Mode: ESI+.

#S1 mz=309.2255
50-100%: [309.2261 [C15H33O6+ precursor]]
20-50%: [59.0503 [C3H7O+]]
5-20%: [117.0917 [C6H13O2+ (C9H20O4 lost)]]
0-5%: [57.0346 [C3H5O+], 81.0709 [C6H9+], 89.0607, 95.0864, 99.0812 [C6H11O+], 101.0605, 109.1020, 115.0761 [C6H11O2+ (C9H22O4 lost)], 119.0498, 123.1173 [C9H15+ (C6H18O6 lost)], 151.0974, 175.1338 [C9H19O3+ (C6H14O3 lost)], 259.2430, 291.1952, 291.2538]
Identity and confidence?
[M+H]+ of C15H32O6. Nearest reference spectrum PPG (5), CC(O)COC(C)COC(C)COC(C)COC(C)CO; the fit is partial, so an isomer is as likely. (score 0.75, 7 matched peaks). Retention time: 79 s.

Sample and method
Sample origin: Avena barbata
Acquired on: Q Exactive
Preparation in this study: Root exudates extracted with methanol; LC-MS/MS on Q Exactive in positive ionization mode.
Setting: hydroponic culture
Material: root exudate
Method: positive mode, MS/MS, Q Exactive
Extract: methanol
Time: 6 weeks
Title: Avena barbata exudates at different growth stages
Keywords: Plant exudates, LCMS, Avena
Repository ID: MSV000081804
